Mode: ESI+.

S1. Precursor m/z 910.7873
910.786(1.000) <C58H104NO6+ (precursor)>;565.518(0.156) <C36H69O4+>
893.763(0.044) <C58H101O6+>;623.503(0.043) <C41H67O4+>
625.518(0.035) <C41H69O4+>;591.535(0.034) <C38H71O4+>
637.517(0.031) <C42H69O4+>;589.518(0.028) <C38H69O4+>
607.851(0.022);606.848(0.019)
608.857(0.016);609.487(0.015) <C40H65O4+>
609.865(0.015);610.874(0.013)
611.504(0.012) <C40H67O4+>;651.536(0.011) <C43H71O4+>
613.518(0.010) <C40H69O4+>;311.238(0.009) <C22H31O+>
What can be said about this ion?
Level 3: TG 55:6 | C58H100O6 | [M+NH4]+. RT = 621 s

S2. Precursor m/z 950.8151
950.815(1.000) <C61H108NO6+ (precursor)>;651.532(0.215) <C43H71O4+>
603.533(0.152) <C39H71O4+>;933.789(0.108) <C61H105O6+>
929.757(0.092);653.550(0.043) <C43H73O4+>
649.518(0.034) <C43H69O4+>;313.252(0.026) <C22H33O+>
915.773(0.016) <C61H103O5+>;339.288(0.016) <C21H39O3+>
629.543(0.013);601.514(0.011) <C39H69O4+>
625.518(0.011) <C41H69O4+>;605.547(0.009) <C39H73O4+>
647.496(0.008);628.536(0.008)
627.527(0.007);295.241(0.007)
What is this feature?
[M+NH4]+ of TG 58:7, C61H104O6 (rule-based lipid annotation). RT = 623 s

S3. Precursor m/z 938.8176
938.814(1.000) <C60H108NO6+ (precursor)>;591.532(0.086) <C38H71O4+>
921.788(0.063) <C60H105O6+>;639.533(0.048) <C42H71O4+>
651.529(0.048) <C43H71O4+>;593.550(0.045) <C38H73O4+>
617.548(0.037) <C40H73O4+>;619.563(0.036) <C40H75O4+>
856.742(0.027) <C54H98NO6+>;653.549(0.019) <C43H73O4+>
934.786(0.014);637.517(0.013) <C42H69O4+>
641.548(0.013) <C42H73O4+>;623.498(0.013)
934.845(0.010);313.252(0.010) <C22H33O+>
615.534(0.008) <C40H71O4+>;339.290(0.007) <C21H39O3+>
What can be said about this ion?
Ion formula C60H108NO6+; adduct and structure open. Likely class: Glycerolipids. RT = 631 s

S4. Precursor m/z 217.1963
217.195(1.000) <C16H25+ (precursor)>;161.133(0.216) <C12H17+>
135.119(0.124);121.102(0.110) <C9H13+>
147.116(0.080) <C11H15+>;81.070(0.066) <C6H9+>
119.085(0.048) <C9H11+>;91.054(0.047) <C7H7+>
98.976(0.046);93.071(0.045) <C7H9+>
67.057(0.038);133.101(0.034) <C10H13+>
149.133(0.030) <C11H17+>;175.148(0.030) <C13H19+>
95.088(0.029);79.055(0.026) <C6H7+>
105.069(0.026) <C8H9+>;123.117(0.019) <C9H15+>
Identity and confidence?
Ion formula C16H25+; adduct and structure open. RT = 642 s

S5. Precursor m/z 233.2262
233.227(1.000) <C17H29+ (precursor)>;121.101(0.175) <C9H13+>
149.133(0.170) <C11H17+>;107.087(0.117)
135.118(0.114) <C10H15+>;93.071(0.110) <C7H9+>
177.165(0.102) <C13H21+>;163.149(0.092) <C12H19+>
95.087(0.078);91.054(0.069) <C7H7+>
81.071(0.058) <C6H9+>;69.071(0.053) <C5H9+>
79.055(0.047) <C6H7+>;67.057(0.047)
109.103(0.039);83.087(0.036) <C6H11+>
191.179(0.034) <C14H23+>;55.056(0.031)
What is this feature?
Ion formula C17H29+; adduct and structure open. RT = 642 s

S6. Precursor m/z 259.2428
259.241(1.000) <C19H31+ (precursor)>;147.117(0.251) <C11H15+>
119.086(0.156) <C9H11+>;133.101(0.151) <C10H13+>
203.178(0.118) <C15H23+>;161.132(0.110) <C12H17+>
175.147(0.096) <C13H19+>;105.071(0.095)
189.164(0.075) <C14H21+>;98.976(0.069)
163.147(0.055);95.087(0.055)
121.103(0.053);81.071(0.053)
149.133(0.049) <C11H17+>;159.032(0.040)
140.003(0.040);91.056(0.039)
Annotation?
Ion formula C19H31+; adduct and structure open. RT = 642 s

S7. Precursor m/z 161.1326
161.132(1.000) <C12H17+ (precursor)>;119.086(0.280) <C9H11+>
105.070(0.275) <C8H9+>;91.055(0.241) <C7H7+>
133.101(0.193) <C10H13+>;79.055(0.099) <C6H7+>
77.040(0.087) <C6H5+>;117.070(0.082) <C9H9+>
81.070(0.073) <C6H9+>;93.070(0.055) <C7H9+>
131.085(0.045) <C10H11+>;103.054(0.045) <C8H7+>
67.055(0.044) <C5H7+>;115.054(0.043)
53.042(0.029);55.056(0.026)
65.039(0.024) <C5H5+>;120.091(0.020)
Identity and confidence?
Ion formula C12H17+; adduct and structure open. RT = 645 s

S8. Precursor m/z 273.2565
273.257(1.000) <C20H33+ (precursor)>;161.133(0.126) <C12H17+>
147.117(0.122) <C11H15+>;119.085(0.069) <C9H11+>
133.101(0.067) <C10H13+>;175.148(0.063) <C13H19+>
217.195(0.057) <C16H25+>;203.177(0.052)
107.086(0.047) <C8H11+>;121.101(0.047) <C9H13+>
189.163(0.045) <C14H21+>;81.071(0.042) <C6H9+>
95.087(0.041) <C7H11+>;123.116(0.037) <C9H15+>
135.117(0.036) <C10H15+>;93.071(0.035) <C7H9+>
163.149(0.035) <C12H19+>;177.164(0.031) <C13H21+>
What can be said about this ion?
Ion formula C20H33+; adduct and structure open. RT = 645 s

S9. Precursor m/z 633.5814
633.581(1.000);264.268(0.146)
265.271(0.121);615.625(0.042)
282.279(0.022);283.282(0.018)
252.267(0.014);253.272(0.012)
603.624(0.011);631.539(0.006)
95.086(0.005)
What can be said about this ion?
No confident match or formula. RT = 652 s

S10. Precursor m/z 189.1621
189.163(1.000) <C14H21+ (precursor)>;133.102(0.267) <C10H13+>
119.085(0.201) <C9H11+>;95.086(0.123) <C7H11+>
91.054(0.105) <C7H7+>;147.115(0.101)
67.057(0.092);107.086(0.082) <C8H11+>
79.055(0.074) <C6H7+>;121.100(0.071)
77.041(0.063);105.071(0.062) <C8H9+>
131.082(0.053);161.133(0.047) <C12H17+>
109.101(0.046) <C8H13+>;81.071(0.044) <C6H9+>
93.070(0.042) <C7H9+>;88.112(0.041)
Which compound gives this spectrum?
Ion formula C14H21+; adduct and structure open. RT = 657 s

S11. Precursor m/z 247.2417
247.241(1.000) <C18H31+ (precursor)>;135.116(0.448) <C10H15+>
169.966(0.329);127.956(0.184)
149.132(0.163) <C11H17+>;186.992(0.160)
163.149(0.134) <C12H19+>;121.101(0.133) <C9H13+>
93.071(0.126) <C7H9+>;95.086(0.088) <C7H11+>
81.070(0.088) <C6H9+>;107.085(0.083) <C8H11+>
191.180(0.081) <C14H23+>;177.161(0.060)
79.055(0.052) <C6H7+>;69.071(0.051)
91.056(0.042);187.977(0.041)
Identity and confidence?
Ion formula C18H31+; adduct and structure open. RT = 658 s

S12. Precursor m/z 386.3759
369.352(1.000) <C27H45+>;147.116(0.182) <C11H15+>
161.132(0.170) <C12H17+>;386.379(0.161) <C27H48N+ (precursor)>
135.117(0.112) <C10H15+>;175.148(0.105) <C13H19+>
149.132(0.099) <C11H17+>;133.101(0.087) <C10H13+>
119.086(0.080) <C9H11+>;159.116(0.066) <C12H15+>
243.212(0.062) <C18H27+>;215.181(0.059)
287.274(0.049) <C21H35+>;109.101(0.047) <C8H13+>
189.165(0.046) <C14H21+>;259.241(0.045) <C19H31+>
121.101(0.041) <C9H13+>;105.070(0.039)
Which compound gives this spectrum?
Ion formula C27H48N+; adduct and structure open. RT = 659 s

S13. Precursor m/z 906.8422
906.848(1.000) <C57H112NO6+ (precursor)>;605.550(0.659) <C39H73O4+>
607.566(0.334) <C39H75O4+>;577.519(0.036) <C37H69O4+>
633.581(0.036) <C41H77O4+>
Best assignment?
Ion C57H112NO6+, likely [M+NH4]+ of C57H108O6; structure open. RT = 663 s

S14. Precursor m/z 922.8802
922.877(1.000) <C58H116NO6+ (precursor)>;621.581(0.207) <C40H77O4+>
593.549(0.155) <C38H73O4+>;607.565(0.120) <C39H75O4+>
635.596(0.092) <C41H79O4+>;649.610(0.074) <C42H81O4+>
579.527(0.023);663.629(0.020) <C43H83O4+>
623.585(0.018);651.620(0.017)
551.498(0.016);622.585(0.013)
837.681(0.012);537.482(0.011)
565.518(0.011) <C36H69O4+>;650.616(0.011)
620.574(0.011);577.517(0.009)
Identity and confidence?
Lipid: TG 55:0 (C58H112O6, [M+NH4]+). RT = 672 s

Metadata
Organism or sample type: Ovis aries
Sample: dose: none; material: plasma; treatment: untreated control
Project: Metabolomics Workbench ST000686 - GNPS - Lipodomics and Gestational bisphenol A (BPA) exposure
Accession: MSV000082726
